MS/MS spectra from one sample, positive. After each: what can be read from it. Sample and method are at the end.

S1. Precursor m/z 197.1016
80.948 ... 48
82.945 ... 9
85.028 ... 4 "C4H5O2+"
137.069 ... 49 "C5H10N2NaO+ loss of CH4N2O"
138.053 ... 63 "C5H9NNaO2+ loss of CH5N3"
153.064 ... 15 "C5H10N2NaO2+ loss of CH4N2"
155.079 ... 4 "C5H12N2NaO2+ loss of CH2N2"
162.064 ... 15
179.091 ... 100 "C6H12N4NaO+ loss of H2O"
180.075 ... 31 "C6H11N3NaO2+ loss of NH3"
180.094 ... 6
181.059 ... 8
197.101 ... 20 "C6H14N4NaO2+ precursor"
ID: C6H14N4NaO2+; most likely C6H14N4O2 as [M+Na]+. No structure assigned. Likely class: Carboxylic acids and derivatives. Observed at 0.3 min.
Possible structures for C6H14N4O2 [M+Na]+ (probability): Arginine, NC(N)=NCCCC(N)C(=O)O, p=0.28; something else, p=0.72

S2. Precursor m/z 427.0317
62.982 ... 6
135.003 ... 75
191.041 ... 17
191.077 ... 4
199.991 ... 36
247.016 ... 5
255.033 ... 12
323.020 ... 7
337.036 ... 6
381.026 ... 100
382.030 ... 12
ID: Unassigned. Observed at 0.3 min.

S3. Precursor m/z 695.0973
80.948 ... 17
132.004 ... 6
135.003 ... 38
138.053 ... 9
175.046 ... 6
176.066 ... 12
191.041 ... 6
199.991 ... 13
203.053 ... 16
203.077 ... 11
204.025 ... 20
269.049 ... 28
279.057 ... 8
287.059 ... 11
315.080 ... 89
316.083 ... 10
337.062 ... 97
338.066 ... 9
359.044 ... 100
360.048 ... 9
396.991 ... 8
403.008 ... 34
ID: Unknown. Observed at 0.4 min.

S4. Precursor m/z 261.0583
60.081 ... 2
80.948 ... 20
82.945 ... 2
85.029 ... 23 "C4H5O2+"
90.977 ... 3
135.003 ... 26
145.050 ... 6 "C6H9O4+"
149.019 ... 4
169.011 ... 4 "C5H6NaO5+ loss of C3H8O3"
171.026 ... 2 "C5H8NaO5+ loss of C3H6O3"
174.992 ... 2
175.032 ... 6
194.023 ... 3
201.038 ... 4 "C6H10NaO6+ loss of C2H4O2"
218.065 ... 7
229.032 ... 37 "C7H10NaO7+ loss of CH4O"
230.035 ... 3
243.048 ... 5 "C8H12NaO7+ loss of H2O"
261.058 ... 100 "C8H14NaO8+ precursor"
ID: C8H14NaO8+; most likely C8H14O8 as [M+Na]+. No structure assigned. Observed at 0.4 min.

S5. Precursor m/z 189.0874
56.050 ... 18 "C3H6N+"
58.066 ... 11 "C3H8N+"
84.960 ... 11
88.953 ... 6
102.055 ... 100 "C4H8NO2+ loss of C3H5NO2"
102.970 ... 4
130.074 ... 4
143.082 ... 8 "C6H11N2O2+ loss of CH2O2"
189.087 ... 20 "C7H13N2O4+ precursor"
ID: The ion is C7H13N2O4+. Likely class: Carboxylic acids and derivatives. May be an in-source fragment. Observed at 0.6 min.

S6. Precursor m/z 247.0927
84.960 ... 7
86.060 ... 6 "C4H8NO+"
88.039 ... 6 "C3H6NO2+"
102.055 ... 16 "C4H8NO2+"
107.049 ... 15 "C7H7O+"
114.055 ... 17 "C5H8NO2+"
116.071 ... 6 "C5H10NO2+"
130.051 ... 4 "C5H8NO3+"
132.066 ... 82 "C5H10NO3+"
135.003 ... 5 "C2H3N2O5+"
160.061 ... 100 "C6H10NO4+ loss of C3H5NO2"
167.107 ... 6
171.065 ... 17 "C8H11O4+ loss of CH4N2O2"
215.089 ... 14
230.139 ... 4
231.069 ... 21
247.093 ... 12 "C9H15N2O6+ precursor"
ID: The ion is C9H15N2O6+. Likely class: Carboxylic acids and derivatives. Observed at 0.8 min.
Possible structures (probability): O=C(O)CN(CO)CCN(CC(=O)O)CC(=O)O as [M+H-H2O]+, p=0.17; C=[N+](CCN(CC(=O)O)CC(=O)O)CC(=O)O as [M]+, p=0.06; something else, p=0.77

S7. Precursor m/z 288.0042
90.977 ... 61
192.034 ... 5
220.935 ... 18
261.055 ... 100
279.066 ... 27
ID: Unassigned. Observed at 1.4 min.

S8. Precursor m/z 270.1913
59.050 ... 5 "C3H7O+"
80.948 ... 5
89.060 ... 100 "C4H9O2+"
103.076 ... 5 "C5H11O2+"
133.086 ... 39 "C6H13O3+"
135.003 ... 17
177.112 ... 10 "C8H17O4+ loss of C3H11NO2"
195.123 ... 18 "C8H19O5+ loss of C3H9NO"
253.165 ... 28 "C11H25O6+ loss of NH3"
266.912 ... 4
ID: C11H28NO6+; most likely C11H24O6 as [M+NH4]+. No structure assigned. Likely class: Organooxygen compounds. Observed at 1.6 min.
Possible structures for C11H24O6 [M+NH4]+ (probability): CC(CO)OCCOCCOCCOCCO (in silico), p=0.10; CC(O)COCCOCCOCCOCCO, p=0.10; 2,5,8,11,14-Pentaoxahexadecan-16-ol, COCCOCCOCCOCCOCCO, p=0.07; something else, p=0.73

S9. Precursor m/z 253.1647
59.050 ... 13 "C3H7O+"
89.060 ... 100 "C4H9O2+"
133.086 ... 28 "C6H13O3+"
136.076 ... 11
195.124 ... 8 "C8H19O5+ loss of C3H6O"
208.097 ... 9
ID: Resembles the [M+H]+ spectrum of Tetraethyleneglycol monobutyl ether (CCCCOCCOCCOCCOCCO, m/z 251.1853); the precursor differs by +O -CH2. That gives C11H24O6 ([M+H]+). The formula is firmer than the structure. May be an in-source fragment of S8. Observed at 1.6 min.

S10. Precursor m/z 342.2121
70.065 ... 10
87.044 ... 13 "C4H7O2+"
89.060 ... 45 "C4H9O2+"
99.092 ... 11
100.079 ... 8
103.039 ... 100 "C4H7O3+"
110.895 ... 9
111.021 ... 8
112.100 ... 36
114.955 ... 8
131.071 ... 13 "C6H11O3+"
133.086 ... 50 "C6H13O3+"
140.069 ... 17
177.113 ... 15 "C8H17O4+"
197.251 ... 10
297.155 ... 61 "C12H25O8+ loss of C2H7N"
ID: C14H32NO8+; most likely C14H28O8 as [M+NH4]+. No structure assigned. Observed at 1.6 min.
Possible structures for C14H28O8 [M+NH4]+ (probability): CCOC(=O)COCCOCCOCCOCCOCCO, p=0.18; something else, p=0.82

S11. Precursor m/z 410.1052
61.011 ... 18 "C2H5S+"
84.045 ... 12 "C4H6NO+"
88.022 ... 83 "C3H6NS+"
130.050 ... 100 "C5H8NO3+"
136.025 ... 5 "C4H10NS2+"
172.061 ... 34 "C7H10NO4+"
174.022 ... 5 "C6H8NO3S+"
191.049 ... 39
259.075 ... 9 "C10H15N2O4S+"
307.078 ... 10 "C11H19N2O4S2+"
335.073 ... 5 "C12H19N2O5S2+ loss of C2H5NO2"
ID: C14H24N3O7S2+; most likely C14H23N3O7S2 as [M+H]+. No structure assigned. Likely class: Carboxylic acids and derivatives. Observed at 1.7 min.
Possible structures for C14H23N3O7S2 [M+H]+ (probability): CSCSCC(NC(=O)CCC(NC(C)=O)C(=O)O)C(=O)NCC(=O)O (in silico), p=0.21; CSCSCC(NC(=O)C(CCC(=O)O)NC(C)=O)C(=O)NCC(=O)O, p=0.08; something else, p=0.71

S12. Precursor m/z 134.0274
73.065 ... 17
88.022 ... 100 "C3H6NS+ loss of CH2O2"
106.065 ... 7
134.027 ... 20 "C4H8NO2S+ precursor"
ID: The ion is C4H8NO2S+. Likely class: Carboxylic acids and derivatives. May be an in-source fragment. Observed at 1.7 min.

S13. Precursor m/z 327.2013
89.060 ... 100 "C4H9O2+"
99.044 ... 19 "C5H7O2+"
133.086 ... 54 "C6H13O3+"
177.113 ... 7 "C8H17O4+"
327.201 ... 7 "C14H31O8+ precursor"
ID: The ion is C14H31O8+. Likely class: Organooxygen compounds. Observed at 1.8 min.

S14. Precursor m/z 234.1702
56.050 ... 15 "C3H6N+"
102.055 ... 100 "C4H8NO2+"
132.066 ... 29 "C5H10NO3+"
139.076 ... 8 "C8H11O2+ loss of C3H13NO2"
159.065 ... 49
160.061 ... 42
171.138 ... 5 "C10H19O2+ loss of CH5NO2"
189.087 ... 28
217.082 ... 19
ID: The ion is C11H24NO4+. Observed at 1.9 min.

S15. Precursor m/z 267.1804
59.050 ... 59 "C3H7O+"
89.060 ... 100 "C4H9O2+"
103.075 ... 13 "C5H11O2+"
133.086 ... 24 "C6H13O3+"
147.102 ... 9 "C7H15O3+"
151.097 ... 8 "C6H15O4+"
ID: C12H27O6+; most likely C12H26O6 as [M+H]+. No structure assigned. Likely class: Organooxygen compounds. Observed at 1.9 min.
Possible structures for C12H26O6 [M+H]+ (probability): CC(O)COCCOCCOCCOCC(C)O, p=0.08; CC(CO)OCCOCCOCCOC(C)CO, p=0.05; OCCCOCCOCCOCCOCCCO, p=0.05; CC(CO)OCC(C)OCCOCCOCCO (in silico), p=0.04; CC(O)COC(C)COCCOCCOCCO (in silico), p=0.03; something else, p=0.75

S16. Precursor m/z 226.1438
67.055 ... 9 "C5H7+"
69.070 ... 7 "C5H9+"
76.040 ... 32 "C2H6NO2+"
81.070 ... 12 "C6H9+"
84.960 ... 17
90.977 ... 14
95.049 ... 8 "C6H7O+"
107.086 ... 6 "C8H11+"
109.101 ... 100 "C8H13+"
110.105 ... 8
112.076 ... 5 "C6H10NO+"
114.956 ... 5
123.117 ... 31 "C9H15+"
143.997 ... 10
151.112 ... 11 "C10H15O+ loss of C2H5NO2"
158.081 ... 7 "C7H12NO3+ loss of C5H8"
161.970 ... 8
162.007 ... 19
163.003 ... 6
170.081 ... 7 "C8H12NO3+ loss of C4H8"
180.139 ... 12 "C11H18NO+ loss of CH2O2"
226.144 ... 18 "C12H20NO3+ precursor"
ID: C12H20NO3+; most likely C12H19NO3 as [M+H]+. No structure assigned. Likely class: Carboxylic acids and derivatives. Observed at 2.0 min.

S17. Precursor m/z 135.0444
71.029 ... 1
73.065 ... 6
79.054 ... 7 "C6H7+ loss of C2O2"
89.060 ... 1
91.054 ... 4 "C7H7+ loss of CO2"
93.070 ... 1
94.065 ... 1
107.049 ... 2 "C7H7O+ loss of CO"
107.086 ... 1
135.044 ... 100 "C8H7O2+ precursor"
ID: The ion is C8H7O2+. Observed at 2.1 min.
Possible structures for C8H6O2 [M+H]+ (probability): Phthalide, O=C1OCc2ccccc21, p=0.34; Phthalaldehyde, O=Cc1ccccc1C=O, p=0.08; something else, p=0.58

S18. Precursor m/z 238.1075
149.024 ... 100 "C8H5O3+ loss of C4H11NO"
150.027 ... 9
176.071 ... 34 "C10H10NO2+ loss of C2H6O2"
177.074 ... 5
193.050 ... 8 "C10H9O4+ loss of C2H7N"
220.097 ... 12 "C12H14NO3+ loss of H2O"
ID: C12H16NO4+; most likely C12H15NO4 as [M+H]+. No structure assigned. Likely class: Benzene and substituted derivatives. Observed at 2.1 min.
Possible structures for C12H15NO4 [M+H]+ (probability): CN(C)C(=O)c1ccccc1C(=O)OCCO (in silico), p=0.20; something else, p=0.80

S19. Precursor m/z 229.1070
55.018 ... 19 "C3H3O+"
71.049 ... 7 "C4H7O+"
81.070 ... 8 "C6H9+"
93.070 ... 7 "C7H9+"
95.049 ... 8 "C6H7O+"
95.086 ... 6 "C7H11+"
109.065 ... 22 "C7H9O+"
109.101 ... 6 "C8H13+"
113.060 ... 12 "C6H9O2+"
115.039 ... 26 "C5H7O3+"
137.060 ... 56 "C8H9O2+ loss of C3H8O3"
138.063 ... 6
147.117 ... 7
149.097 ... 7 "C10H13O+ loss of CH4O4"
151.075 ... 6 "C9H11O2+ loss of C2H6O3"
165.055 ... 15 "C9H9O3+ loss of C2H8O2"
169.086 ... 100 "C9H13O3+ loss of C2H4O2"
170.089 ... 13
177.091 ... 15
195.102 ... 7
213.113 ... 8
229.107 ... 14 "C11H17O5+ precursor"
ID: C11H17O5+; most likely C11H16O5 as [M+H]+. No structure assigned. Observed at 2.1 min.

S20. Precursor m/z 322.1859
67.055 ... 5 "C5H7+"
69.034 ... 30 "C4H5O+"
81.034 ... 11 "C5H5O+"
83.049 ... 11 "C5H7O+"
95.086 ... 100 "C7H11+"
99.044 ... 6 "C5H7O2+"
111.044 ... 21 "C6H7O2+"
125.097 ... 6 "C8H13O+"
129.055 ... 44 "C6H9O3+"
141.091 ... 22 "C8H13O2+"
147.066 ... 6 "C6H11O4+"
159.102 ... 39 "C8H15O3+"
287.149 ... 49 "C14H23O6+ loss of H2O + NH3"
ID: C14H28NO7+; most likely C14H24O7 as [M+NH4]+. No structure assigned. Observed at 2.2 min.

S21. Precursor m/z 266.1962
57.034 ... 7 "C3H5O+"
59.050 ... 96 "C3H7O+"
69.070 ... 10 "C5H9+"
75.044 ... 8 "C3H7O2+"
87.081 ... 5 "C5H11O+"
97.065 ... 10 "C6H9O+"
99.044 ... 6 "C5H7O2+"
106.923 ... 5
115.076 ... 100 "C6H11O2+"
117.091 ... 21 "C6H13O2+"
133.086 ... 8 "C6H13O3+"
139.076 ... 5 "C8H11O2+"
193.084 ... 12
225.148 ... 6
248.129 ... 7
248.164 ... 8
249.111 ... 7
249.159 ... 25
261.069 ... 6
ID: C12H28NO5+; most likely C12H24O5 as [M+NH4]+. No structure assigned. Likely class: Organooxygen compounds. Observed at 2.3 min.

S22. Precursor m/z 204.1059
55.055 ... 12 "C4H7+"
58.995 ... 17 "C2H3S+"
76.022 ... 15 "C2H6NS+"
81.070 ... 46 "C6H9+"
83.086 ... 11 "C6H11+"
86.990 ... 15 "C3H3OS+"
100.112 ... 98 "C6H14N+"
105.001 ... 15 "C3H5O2S+ loss of C6H13N"
109.065 ... 11 "C7H9O+ loss of C2H9NOS"
115.058 ... 27 "C6H11S+ loss of C3H7NO2"
116.053 ... 10 "C5H10NS+ loss of C4H8O2"
137.060 ... 71
138.055 ... 8
146.060 ... 12
158.100 ... 37 "C8H16NS+ loss of CH2O2"
169.086 ... 10
173.081 ... 9
187.079 ... 100 "C9H15O2S+ loss of NH3"
187.097 ... 15
188.071 ... 16
188.083 ... 9
204.106 ... 63 "C9H18NO2S+ precursor"
ID: C9H18NO2S+; most likely C9H17NO2S as [M+H]+. No structure assigned. Likely class: Carboxylic acids and derivatives. Observed at 2.4 min.
Possible structures for C9H17NO2S [M+H]+ (probability): 2-pentyl-1,3-thiazolidine-4-carboxylic acid, CCCCCC1NC(C(=O)O)CS1, p=0.26; 2-pentan-2-yl-1,3-thiazolidine-4-carboxylic acid, CCCC(C)C1NC(C(=O)O)CS1, p=0.14; something else, p=0.60

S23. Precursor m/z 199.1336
71.049 ... 16 "C4H7O+"
72.081 ... 27
74.097 ... 40
81.070 ... 7 "C6H9+"
88.969 ... 11
93.070 ... 10 "C7H9+"
99.044 ... 100 "C5H7O2+"
100.076 ... 13
106.992 ... 7
121.101 ... 20 "C9H13+ loss of C2H6O3"
125.003 ... 19
125.961 ... 7
128.951 ... 29
135.117 ... 11 "C10H15+ loss of CH2O2 + H2O"
135.946 ... 14
139.076 ... 12 "C8H11O2+ loss of C3H8O"
139.112 ... 11 "C9H15O+ loss of C2H4O2"
146.962 ... 22
153.956 ... 9
158.003 ... 10
158.961 ... 16
163.112 ... 31 "C11H15O+ loss of 2 H2O"
ID: The ion is C11H19O3+. This ion alone may not settle the call. Observed at 2.4 min.

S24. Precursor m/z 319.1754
67.055 ... 51 "C5H7+"
69.034 ... 41 "C4H5O+"
71.050 ... 5 "C4H7O+"
80.948 ... 15
81.034 ... 18 "C5H5O+"
81.070 ... 13 "C6H9+"
83.049 ... 21 "C5H7O+"
83.086 ... 5 "C6H11+"
85.029 ... 6 "C4H5O2+"
89.060 ... 4 "C4H9O2+"
91.054 ... 5 "C7H7+"
95.049 ... 4 "C6H7O+"
95.086 ... 6 "C7H11+"
109.101 ... 100 "C8H13+"
111.044 ... 27 "C6H7O2+"
119.086 ... 8 "C9H11+"
129.055 ... 37 "C6H9O3+"
137.097 ... 4 "C9H13O+"
155.107 ... 19 "C9H15O2+"
173.118 ... 43 "C9H17O3+"
301.165 ... 6 "C15H25O6+ loss of H2O"
ID: The ion is C15H27O7+. Observed at 2.6 min.

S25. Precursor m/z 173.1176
67.055 ... 15 "C5H7+"
81.070 ... 5 "C6H9+ loss of C3H8O3"
86.097 ... 5
95.086 ... 5 "C7H11+ loss of C2H6O3"
109.101 ... 100 "C8H13+ loss of CH2O2 + H2O"
110.105 ... 10
122.020 ... 8
137.097 ... 5 "C9H13O+ loss of 2 H2O"
145.097 ... 4
149.941 ... 7
150.015 ... 13
ID: C9H17O3+; most likely C9H16O3 as [M+H]+. No structure assigned. Observed at 2.7 min.

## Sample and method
Organism or sample type: Mus musculus
Mass spectrometer: Q Exactive
Material: blood plasma
Time: 10 weeks
Project: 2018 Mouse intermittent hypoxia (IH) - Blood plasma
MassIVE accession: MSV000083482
